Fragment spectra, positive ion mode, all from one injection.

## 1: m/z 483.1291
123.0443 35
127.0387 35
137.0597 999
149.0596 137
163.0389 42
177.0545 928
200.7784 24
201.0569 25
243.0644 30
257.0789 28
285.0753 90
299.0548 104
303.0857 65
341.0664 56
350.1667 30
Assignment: Ion C25H23O10+, likely [M+H]+ of C25H22O10; structure open. RT = 3.4 min.
Peaks: 341.0664 C18H13O7+ (C7H10O3 lost); 303.0857 C16H15O6+ (C9H8O4 lost); 299.0548 C16H11O6+ (C9H12O4 lost); 285.0753 C16H13O5+ (C9H10O5 lost); 177.0545 C10H9O3+; 163.0389 C9H7O3+; 149.0596 C9H9O2+; 137.0597 C8H9O2+

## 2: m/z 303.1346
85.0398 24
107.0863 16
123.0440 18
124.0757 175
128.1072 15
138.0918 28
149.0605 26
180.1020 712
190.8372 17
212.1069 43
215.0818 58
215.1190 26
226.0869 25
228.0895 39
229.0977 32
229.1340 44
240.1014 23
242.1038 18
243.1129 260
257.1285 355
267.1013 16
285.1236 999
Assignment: Ion formula probably C16H19N2O4+. RT = 3.2 min.
Peaks: 285.1236 C16H17N2O3+ (H2O lost); 257.1285 C15H17N2O2+ (CH2O2 lost); 243.1129 C14H15N2O2+ (C2H4O2 lost); 229.1340 C14H17N2O+ (C2H2O3 lost); 215.0818 C12H11N2O2+ (C4H8O2 lost); 212.1069 C14H14NO+ (C2H5NO3 lost); 180.1020 C10H14NO2+ (C6H5NO2 lost); 124.0757 C7H10NO+ (C9H9NO3 lost)

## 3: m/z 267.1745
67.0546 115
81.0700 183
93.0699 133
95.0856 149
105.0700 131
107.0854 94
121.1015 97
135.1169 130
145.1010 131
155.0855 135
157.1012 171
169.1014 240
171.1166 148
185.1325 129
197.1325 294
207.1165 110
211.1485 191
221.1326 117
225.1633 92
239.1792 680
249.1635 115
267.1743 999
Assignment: Composition C19H23O+; not identified further. RT = 3.5 min.
Peaks: 267.1743 C19H23O+ precursor; 249.1635 C19H21+ (H2O lost); 239.1792 C18H23+ (CO lost); 225.1633 C17H21+ (C2H2O lost); 221.1326 C17H17+ (C2H6O lost); 211.1485 C16H19+ (C3H4O lost); 207.1165 C16H15+ (C3H8O lost); 197.1325 C15H17+ (C4H6O lost); 185.1325 C14H17+ (C5H6O lost); 171.1166 C13H15+ (C6H8O lost); 169.1014 C13H13+ (C6H10O lost); 157.1012 C12H13+ (C7H10O lost); 155.0855 C12H11+ (C7H12O lost); 145.1010 C11H13+ (C8H10O lost); 135.1169 C10H15+ (C9H8O lost); 107.0854 C8H11+ (C11H12O lost); 105.0700 C8H9+ (C11H14O lost); 95.0856 C7H11+ (C12H12O lost); 93.0699 C7H9+ (C12H14O lost); 81.0700 C6H9+ (C13H14O lost); 67.0546 C5H7+

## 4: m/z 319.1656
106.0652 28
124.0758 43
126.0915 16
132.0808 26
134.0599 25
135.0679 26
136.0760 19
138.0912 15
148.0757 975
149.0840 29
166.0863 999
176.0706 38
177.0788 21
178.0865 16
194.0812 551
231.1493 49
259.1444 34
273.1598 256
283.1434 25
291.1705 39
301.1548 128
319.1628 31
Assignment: Ion C17H23N2O4+, likely [M+H]+ of C17H22N2O4; structure open. RT = 3.5 min.
Peaks: 319.1628 C17H23N2O4+ precursor; 301.1548 C17H21N2O3+ (H2O lost); 273.1598 C16H21N2O2+ (CH2O2 lost); 231.1493 C14H19N2O+ (C3H4O3 lost); 194.0812 C10H12NO3+ (C7H11NO lost); 166.0863 C9H12NO2+ (C8H11NO2 lost); 148.0757 C9H10NO+ (C8H13NO3 lost); 124.0758 C7H10NO+ (C10H13NO3 lost)

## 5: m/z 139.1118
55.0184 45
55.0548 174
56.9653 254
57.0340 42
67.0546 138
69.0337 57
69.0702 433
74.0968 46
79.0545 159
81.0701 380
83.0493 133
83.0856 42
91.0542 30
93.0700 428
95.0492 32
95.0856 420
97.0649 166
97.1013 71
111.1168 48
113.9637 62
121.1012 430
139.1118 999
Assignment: Composition C9H15O+; not identified further. RT = 3.3 min.
Peaks: 139.1118 C9H15O+ precursor; 111.1168 C8H15+ (CO lost); 97.1013 C7H13+ (C2H2O lost); 97.0649 C6H9O+ (C3H6 lost); 95.0856 C7H11+ (C2H4O lost); 95.0492 C6H7O+ (C3H8 lost); 93.0700 C7H9+ (C2H6O lost); 91.0542 C7H7+ (C2H8O lost); 83.0856 C6H11+ (C3H4O lost); 83.0493 C5H7O+ (C4H8 lost); 81.0701 C6H9+ (C3H6O lost); 79.0545 C6H7+ (C3H8O lost); 69.0702 C5H9+ (C4H6O lost); 69.0337 C4H5O+ (C5H10 lost); 67.0546 C5H7+ (C4H8O lost); 57.0340 C3H5O+ (C6H10 lost); 55.0548 C4H7+ (C5H8O lost); 55.0184 C3H3O+ (C6H12 lost)

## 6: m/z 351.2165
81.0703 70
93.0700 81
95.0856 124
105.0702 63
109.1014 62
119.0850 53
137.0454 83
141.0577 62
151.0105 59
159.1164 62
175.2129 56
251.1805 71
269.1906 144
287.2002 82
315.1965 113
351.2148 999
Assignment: Composition C20H31O5+; not identified further. Likely class: Prenol lipids. RT = 3.4 min.
Peaks: 351.2148 C20H31O5+ precursor; 315.1965 C20H27O3+ (2 H2O lost); 287.2002 C19H27O2+ (CH2O2 + H2O lost); 269.1906 C19H25O+ (CH6O4 lost); 251.1805 C19H23+ (CH8O5 lost); 159.1164 C12H15+ (C8H16O5 lost); 137.0454 C4H9O5+; 119.0850 C9H11+; 109.1014 C8H13+; 105.0702 C8H9+; 95.0856 C7H11+; 93.0700 C7H9+; 81.0703 C6H9+
Ranked candidates for C20H30O5 [M+H]+: C=C1CC23CC1C(O)CC2C1(C)CCCC(C)(C(=O)O)C1C(O)C3O, p=0.05; CC12CC3(CCC4C(C)(C(=O)O)CCCC4(C)C3C(O)C1O)CC2=O, p=0.05; C=C1C2CC3(CCC4C(C)(C(=O)O)CCCC4(C)C3C(O)C2O)C1O, p=0.05; CC12CCC3C4(C)CCCC(C)(C(=O)O)C4CC(O)C3(C1)C(O)C2=O, p=0.03; something else, p=0.82

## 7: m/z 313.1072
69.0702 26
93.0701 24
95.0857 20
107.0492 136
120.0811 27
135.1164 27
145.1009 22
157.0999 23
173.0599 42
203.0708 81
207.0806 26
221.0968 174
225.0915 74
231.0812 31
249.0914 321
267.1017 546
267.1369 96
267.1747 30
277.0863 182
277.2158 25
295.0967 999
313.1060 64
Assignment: Ion C18H17O5+, likely [M+H]+ of C18H16O5; structure open. RT = 3.5 min.
Peaks: 313.1060 C18H17O5+ precursor; 295.0967 C18H15O4+ (H2O lost); 277.0863 C18H13O3+ (2 H2O lost); 267.1017 C17H15O3+ (CH2O2 lost); 249.0914 C17H13O2+ (CH2O2 + H2O lost); 225.0915 C15H13O2+ (C3H4O3 lost); 221.0968 C16H13O+ (C2H4O4 lost); 203.0708 C12H11O3+ (C6H6O2 lost); 173.0599 C11H9O2+ (C7H8O3 lost); 107.0492 C7H7O+

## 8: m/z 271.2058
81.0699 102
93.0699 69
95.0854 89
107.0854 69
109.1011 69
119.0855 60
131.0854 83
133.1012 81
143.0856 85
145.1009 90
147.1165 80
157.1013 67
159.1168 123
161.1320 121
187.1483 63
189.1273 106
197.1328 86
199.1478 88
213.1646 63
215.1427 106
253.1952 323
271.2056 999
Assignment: Composition C19H27O+; not identified further. Likely class: Steroids and steroid derivatives. RT = 3.4 min.
Peaks: 271.2056 C19H27O+ precursor; 253.1952 C19H25+ (H2O lost); 215.1427 C15H19O+ (C4H8 lost); 213.1646 C16H21+ (C3H6O lost); 199.1478 C15H19+ (C4H8O lost); 197.1328 C15H17+ (C4H10O lost); 189.1273 C13H17O+ (C6H10 lost); 187.1483 C14H19+ (C5H8O lost); 161.1320 C12H17+ (C7H10O lost); 159.1168 C12H15+ (C7H12O lost); 157.1013 C12H13+ (C7H14O lost); 147.1165 C11H15+ (C8H12O lost); 145.1009 C11H13+ (C8H14O lost); 143.0856 C11H11+ (C8H16O lost); 133.1012 C10H13+ (C9H14O lost); 131.0854 C10H11+ (C9H16O lost); 119.0855 C9H11+ (C10H16O lost); 109.1011 C8H13+ (C11H14O lost); 107.0854 C8H11+ (C11H16O lost); 95.0854 C7H11+ (C12H16O lost); 93.0699 C7H9+ (C12H18O lost); 81.0699 C6H9+ (C13H18O lost)

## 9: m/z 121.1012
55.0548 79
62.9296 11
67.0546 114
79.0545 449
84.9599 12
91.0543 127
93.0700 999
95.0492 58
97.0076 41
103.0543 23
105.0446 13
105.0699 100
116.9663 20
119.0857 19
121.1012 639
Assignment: Composition C9H13+; not identified further. RT = 3.3 min.
Peaks: 105.0699 C8H9+ (CH4 lost); 93.0700 C7H9+ (C2H4 lost); 91.0543 C7H7+ (C2H6 lost); 79.0545 C6H7+ (C3H6 lost); 67.0546 C5H7+ (C4H6 lost); 55.0548 C4H7+ (C5H6 lost)

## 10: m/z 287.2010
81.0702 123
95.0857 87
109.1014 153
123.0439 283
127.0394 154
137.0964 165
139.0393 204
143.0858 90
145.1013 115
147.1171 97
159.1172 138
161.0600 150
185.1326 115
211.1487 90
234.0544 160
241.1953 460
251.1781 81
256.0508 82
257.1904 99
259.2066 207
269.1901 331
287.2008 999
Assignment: Composition C19H27O2+; not identified further. RT = 3.1 min.
Peaks: 287.2008 C19H27O2+ precursor; 269.1901 C19H25O+ (H2O lost); 259.2066 C18H27O+ (CO lost); 257.1904 C18H25O+ (CH2O lost); 241.1953 C18H25+ (CH2O2 lost); 211.1487 C16H19+ (C3H8O2 lost); 185.1326 C14H17+ (C5H10O2 lost); 161.0600 C10H9O2+ (C9H18 lost); 159.1172 C12H15+ (C7H12O2 lost); 147.1171 C11H15+ (C8H12O2 lost); 145.1013 C11H13+ (C8H14O2 lost); 143.0858 C11H11+ (C8H16O2 lost); 137.0964 C9H13O+ (C10H14O lost); 123.0439 C7H7O2+ (C12H20 lost); 109.1014 C8H13+ (C11H14O2 lost); 95.0857 C7H11+ (C12H16O2 lost); 81.0702 C6H9+

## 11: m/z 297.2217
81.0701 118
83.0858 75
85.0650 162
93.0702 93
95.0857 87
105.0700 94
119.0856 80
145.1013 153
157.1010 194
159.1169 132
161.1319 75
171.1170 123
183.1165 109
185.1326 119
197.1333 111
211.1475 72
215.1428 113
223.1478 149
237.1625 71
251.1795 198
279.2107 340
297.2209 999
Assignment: Composition C21H29O+; not identified further. Likely class: Steroids and steroid derivatives. RT = 3.5 min.
Peaks: 297.2209 C21H29O+ precursor; 279.2107 C21H27+ (H2O lost); 251.1795 C19H23+ (C2H6O lost); 223.1478 C17H19+ (C4H10O lost); 215.1428 C15H19O+ (C6H10 lost); 211.1475 C16H19+ (C5H10O lost); 197.1333 C15H17+ (C6H12O lost); 185.1326 C14H17+ (C7H12O lost); 183.1165 C14H15+ (C7H14O lost); 171.1170 C13H15+ (C8H14O lost); 161.1319 C12H17+ (C9H12O lost); 159.1169 C12H15+ (C9H14O lost); 157.1010 C12H13+ (C9H16O lost); 145.1013 C11H13+ (C10H16O lost); 119.0856 C9H11+ (C12H18O lost); 105.0700 C8H9+ (C13H20O lost); 95.0857 C7H11+; 93.0702 C7H9+; 85.0650 C5H9O+; 83.0858 C6H11+; 81.0701 C6H9+

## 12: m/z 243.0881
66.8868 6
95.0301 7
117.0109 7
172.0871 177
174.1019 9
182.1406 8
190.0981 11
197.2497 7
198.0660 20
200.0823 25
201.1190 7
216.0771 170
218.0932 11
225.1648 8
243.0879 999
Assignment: [M+H]+ of lumichrome (C12H10N4O2); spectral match. Cc1cc2nc3[nH]c(=O)[nH]c(=O)c3nc2cc1C. Class: Organoheterocyclic compounds > Pteridines and derivatives. RT = 3.3 min.
Peaks: 243.0879 C12H11N4O2+ precursor; 216.0771 C11H10N3O2+ (HCN lost); 200.0823 C11H10N3O+ (HNCO lost); 198.0660 C11H8N3O+ (CH3NO lost); 172.0871 C10H10N3+ (C2HNO2 lost)

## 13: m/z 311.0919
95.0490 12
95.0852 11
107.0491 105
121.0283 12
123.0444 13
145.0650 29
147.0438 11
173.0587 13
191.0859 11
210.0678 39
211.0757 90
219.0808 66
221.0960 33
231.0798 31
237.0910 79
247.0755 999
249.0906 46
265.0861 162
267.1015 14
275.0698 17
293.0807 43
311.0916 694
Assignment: Ion C18H15O5+, likely [M+H]+ of C18H14O5; structure open. RT = 3.2 min.
Peaks: 311.0916 C18H15O5+ precursor; 293.0807 C18H13O4+ (H2O lost); 265.0861 C17H13O3+ (CH2O2 lost); 249.0906 C17H13O2+ (CH2O3 lost); 247.0755 C17H11O2+ (CH2O2 + H2O lost); 237.0910 C16H13O2+ (C2H2O3 lost); 219.0808 C16H11O+ (C2H4O4 lost); 211.0757 C14H11O2+ (C4H4O3 lost); 107.0491 C7H7O+

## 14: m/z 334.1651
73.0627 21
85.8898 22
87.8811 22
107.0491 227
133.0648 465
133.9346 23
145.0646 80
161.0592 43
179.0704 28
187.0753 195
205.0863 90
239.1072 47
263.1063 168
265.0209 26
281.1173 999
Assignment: Composition C18H24NO5+; not identified further. RT = 3.3 min.
Peaks: 281.1173 C18H17O3+ (2 H2O + NH3 lost); 263.1063 C18H15O2+ (H9NO3 lost); 239.1072 C16H15O2+ (C2H9NO3 lost); 205.0863 C12H13O3+ (C6H11NO2 lost); 187.0753 C12H11O2+ (C6H13NO3 lost); 161.0592 C10H9O2+ (C8H15NO3 lost); 145.0646 C10H9O+ (C8H15NO4 lost); 133.0648 C9H9O+; 107.0491 C7H7O+

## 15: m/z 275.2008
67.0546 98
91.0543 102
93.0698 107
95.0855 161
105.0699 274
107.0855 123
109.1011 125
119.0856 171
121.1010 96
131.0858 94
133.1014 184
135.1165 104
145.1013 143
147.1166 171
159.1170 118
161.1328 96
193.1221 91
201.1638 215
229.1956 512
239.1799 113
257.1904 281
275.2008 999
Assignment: Composition C18H27O2+; not identified further. RT = 3.5 min.
Peaks: 275.2008 C18H27O2+ precursor; 257.1904 C18H25O+ (H2O lost); 239.1799 C18H23+ (2 H2O lost); 229.1956 C17H25+ (CH2O2 lost); 201.1638 C15H21+ (C3H6O2 lost); 193.1221 C12H17O2+ (C6H10 lost); 161.1328 C12H17+ (C6H10O2 lost); 159.1170 C12H15+ (C6H12O2 lost); 147.1166 C11H15+ (C7H12O2 lost); 145.1013 C11H13+ (C7H14O2 lost); 135.1165 C10H15+ (C8H12O2 lost); 133.1014 C10H13+ (C8H14O2 lost); 131.0858 C10H11+ (C8H16O2 lost); 119.0856 C9H11+ (C9H16O2 lost); 109.1011 C8H13+ (C10H14O2 lost); 107.0855 C8H11+ (C10H16O2 lost); 105.0699 C8H9+ (C10H18O2 lost); 95.0855 C7H11+ (C11H16O2 lost); 93.0698 C7H9+ (C11H18O2 lost); 91.0543 C7H7+ (C11H20O2 lost); 67.0546 C5H7+

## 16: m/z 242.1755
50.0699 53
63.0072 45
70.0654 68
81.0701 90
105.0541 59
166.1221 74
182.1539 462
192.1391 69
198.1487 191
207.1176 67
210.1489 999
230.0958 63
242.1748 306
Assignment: Composition C13H24NO3+; not identified further. RT = 3.0 min.
Peaks: 242.1748 C13H24NO3+ precursor; 210.1489 C12H20NO2+ (CH4O lost); 198.1487 C11H20NO2+ (C2H4O lost); 192.1391 C12H18NO+ (CH6O2 lost); 182.1539 C11H20NO+ (C2H4O2 lost); 166.1221 C10H16NO+ (C3H8O2 lost); 105.0541 C4H9O3+ (C9H15N lost); 81.0701 C6H9+ (C7H15NO3 lost); 70.0654 C4H8N+ (C9H16O3 lost); 63.0072 CH3O3+ (C12H21N lost)

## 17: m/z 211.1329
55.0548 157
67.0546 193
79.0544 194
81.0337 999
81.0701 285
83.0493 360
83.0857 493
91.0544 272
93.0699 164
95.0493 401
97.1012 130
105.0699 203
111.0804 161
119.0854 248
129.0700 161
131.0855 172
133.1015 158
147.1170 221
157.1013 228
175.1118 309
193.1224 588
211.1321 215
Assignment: Composition C12H19O3+; not identified further. RT = 3.4 min.
Peaks: 211.1321 C12H19O3+ precursor; 193.1224 C12H17O2+ (H2O lost); 175.1118 C12H15O+ (2 H2O lost); 157.1013 C12H13+ (3 H2O lost); 147.1170 C11H15+ (CH2O2 + H2O lost); 133.1015 C10H13+ (C2H6O3 lost); 131.0855 C10H11+ (C2H8O3 lost); 129.0700 C10H9+ (C2H10O3 lost); 119.0854 C9H11+ (C3H8O3 lost); 111.0804 C7H11O+ (C5H8O2 lost); 105.0699 C8H9+ (C4H10O3 lost); 97.1012 C7H13+ (C5H6O3 lost); 95.0493 C6H7O+ (C6H12O2 lost); 93.0699 C7H9+ (C5H10O3 lost); 91.0544 C7H7+ (C5H12O3 lost); 83.0857 C6H11+ (C6H8O3 lost); 83.0493 C5H7O+ (C7H12O2 lost); 81.0701 C6H9+ (C6H10O3 lost); 81.0337 C5H5O+ (C7H14O2 lost); 79.0544 C6H7+ (C6H12O3 lost); 67.0546 C5H7+ (C7H12O3 lost); 55.0548 C4H7+ (C8H12O3 lost)

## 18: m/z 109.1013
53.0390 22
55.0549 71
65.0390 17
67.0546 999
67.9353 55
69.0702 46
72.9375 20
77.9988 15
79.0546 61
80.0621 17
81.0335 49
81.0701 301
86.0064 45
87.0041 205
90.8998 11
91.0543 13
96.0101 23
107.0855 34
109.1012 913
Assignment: Composition C8H13+; not identified further. RT = 3.5 min.
Peaks: 109.1012 C8H13+ precursor; 81.0701 C6H9+ (C2H4 lost); 79.0546 C6H7+ (C2H6 lost); 69.0702 C5H9+ (C3H4 lost); 67.0546 C5H7+ (C3H6 lost); 55.0549 C4H7+ (C4H6 lost)

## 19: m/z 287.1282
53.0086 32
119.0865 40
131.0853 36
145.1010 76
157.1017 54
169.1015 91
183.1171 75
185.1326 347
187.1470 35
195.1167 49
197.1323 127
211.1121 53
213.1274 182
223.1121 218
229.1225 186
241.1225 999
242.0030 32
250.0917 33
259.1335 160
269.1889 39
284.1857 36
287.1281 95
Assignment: Composition C17H19O4+; not identified further. RT = 3.2 min.
Peaks: 287.1281 C17H19O4+ precursor; 259.1335 C16H19O3+ (CO lost); 241.1225 C16H17O2+ (CH2O2 lost); 229.1225 C15H17O2+ (C2H2O2 lost); 223.1121 C16H15O+ (CH2O2 + H2O lost); 213.1274 C15H17O+ (C2H2O3 lost); 211.1121 C15H15O+ (C2H4O3 lost); 197.1323 C15H17+ (C2H2O4 lost); 195.1167 C15H15+ (C2H4O4 lost); 185.1326 C14H17+ (C3H2O4 lost); 183.1171 C14H15+ (C3H4O4 lost); 169.1015 C13H13+ (C4H6O4 lost); 157.1017 C12H13+ (C5H6O4 lost); 145.1010 C11H13+ (C6H6O4 lost)

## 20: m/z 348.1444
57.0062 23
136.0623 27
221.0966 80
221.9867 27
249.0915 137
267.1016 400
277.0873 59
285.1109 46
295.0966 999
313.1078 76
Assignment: Composition C18H22NO6+; not identified further. RT = 3.5 min.
Peaks: 313.1078 C18H17O5+ (H2O + NH3 lost); 295.0966 C18H15O4+ (2 H2O + NH3 lost); 267.1016 C17H15O3+ (CH7NO3 lost); 249.0915 C17H13O2+ (CH9NO4 lost); 221.0966 C16H13O+ (C2H9NO5 lost)

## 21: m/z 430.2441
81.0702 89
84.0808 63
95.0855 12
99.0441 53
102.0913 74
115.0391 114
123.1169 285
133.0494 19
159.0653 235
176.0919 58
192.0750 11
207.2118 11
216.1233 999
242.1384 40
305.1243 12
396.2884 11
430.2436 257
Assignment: Composition C21H36NO8+; not identified further. Likely class: Carboxylic acids and derivatives. RT = 3.1 min.
Peaks: 430.2436 C21H36NO8+ precursor; 242.1384 C12H20NO4+ (C9H16O4 lost); 216.1233 C10H18NO4+; 176.0919 C7H14NO4+; 159.0653 C7H11O4+; 123.1169 C9H15+; 115.0391 C5H7O3+; 102.0913 C5H12NO+; 99.0441 C5H7O2+; 84.0808 C5H10N+; 81.0702 C6H9+

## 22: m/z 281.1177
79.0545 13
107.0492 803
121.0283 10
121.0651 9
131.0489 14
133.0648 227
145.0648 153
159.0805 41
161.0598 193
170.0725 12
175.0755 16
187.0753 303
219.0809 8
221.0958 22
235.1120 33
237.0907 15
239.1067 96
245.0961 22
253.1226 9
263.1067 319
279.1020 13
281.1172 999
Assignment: Composition C18H17O3+; not identified further. RT = 3.3 min.
Peaks: 281.1172 C18H17O3+ precursor; 263.1067 C18H15O2+ (H2O lost); 239.1067 C16H15O2+ (C2H2O lost); 235.1120 C17H15O+ (CH2O2 lost); 187.0753 C12H11O2+ (C6H6O lost); 161.0598 C10H9O2+ (C8H8O lost); 159.0805 C11H11O+ (C7H6O2 lost); 145.0648 C10H9O+ (C8H8O2 lost); 133.0648 C9H9O+ (C9H8O2 lost); 107.0492 C7H7O+ (C11H10O2 lost)

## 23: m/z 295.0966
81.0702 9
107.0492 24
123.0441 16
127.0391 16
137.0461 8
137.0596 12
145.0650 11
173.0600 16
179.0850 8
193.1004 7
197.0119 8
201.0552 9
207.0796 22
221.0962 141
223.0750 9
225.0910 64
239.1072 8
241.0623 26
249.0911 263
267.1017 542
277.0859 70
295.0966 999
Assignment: Composition C18H15O4+; not identified further. RT = 3.4 min.
Peaks: 295.0966 C18H15O4+ precursor; 277.0859 C18H13O3+ (H2O lost); 267.1017 C17H15O3+ (CO lost); 249.0911 C17H13O2+ (CH2O2 lost); 225.0910 C15H13O2+ (C3H2O2 lost); 221.0962 C16H13O+ (C2H2O3 lost); 207.0796 C15H11O+ (C3H4O3 lost); 107.0492 C7H7O+ (C11H8O3 lost)

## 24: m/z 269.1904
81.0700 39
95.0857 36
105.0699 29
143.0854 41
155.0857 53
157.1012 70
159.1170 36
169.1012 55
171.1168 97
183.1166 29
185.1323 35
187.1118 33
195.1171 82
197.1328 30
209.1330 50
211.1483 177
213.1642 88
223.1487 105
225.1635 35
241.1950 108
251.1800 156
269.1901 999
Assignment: Composition C19H25O+; not identified further. RT = 3.1 min.
Peaks: 269.1901 C19H25O+ precursor; 251.1800 C19H23+ (H2O lost); 241.1950 C18H25+ (CO lost); 225.1635 C17H21+ (C2H4O lost); 223.1487 C17H19+ (C2H6O lost); 213.1642 C16H21+ (C3H4O lost); 211.1483 C16H19+ (C3H6O lost); 209.1330 C16H17+ (C3H8O lost); 197.1328 C15H17+ (C4H8O lost); 195.1171 C15H15+ (C4H10O lost); 187.1118 C13H15O+ (C6H10 lost); 185.1323 C14H17+ (C5H8O lost); 183.1166 C14H15+ (C5H10O lost); 171.1168 C13H15+ (C6H10O lost); 169.1012 C13H13+ (C6H12O lost); 159.1170 C12H15+ (C7H10O lost); 157.1012 C12H13+ (C7H12O lost); 155.0857 C12H11+ (C7H14O lost); 143.0854 C11H11+ (C8H14O lost); 105.0699 C8H9+ (C11H16O lost); 95.0857 C7H11+ (C12H14O lost); 81.0700 C6H9+ (C13H16O lost)

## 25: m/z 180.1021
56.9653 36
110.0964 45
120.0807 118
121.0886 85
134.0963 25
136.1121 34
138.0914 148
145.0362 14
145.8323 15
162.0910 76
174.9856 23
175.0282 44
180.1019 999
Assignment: Composition C10H14NO2+; not identified further. RT = 3.3 min.
Peaks: 180.1019 C10H14NO2+ precursor; 162.0910 C10H12NO+ (H2O lost); 138.0914 C8H12NO+ (C2H2O lost); 136.1121 C9H14N+ (CO2 lost); 134.0963 C9H12N+ (CH2O2 lost); 120.0807 C8H10N+ (C2H4O2 lost); 110.0964 C7H12N+ (C3H2O2 lost)

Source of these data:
Source given for the study: environmental samples
Mass spectrometer: Q Exactive
Run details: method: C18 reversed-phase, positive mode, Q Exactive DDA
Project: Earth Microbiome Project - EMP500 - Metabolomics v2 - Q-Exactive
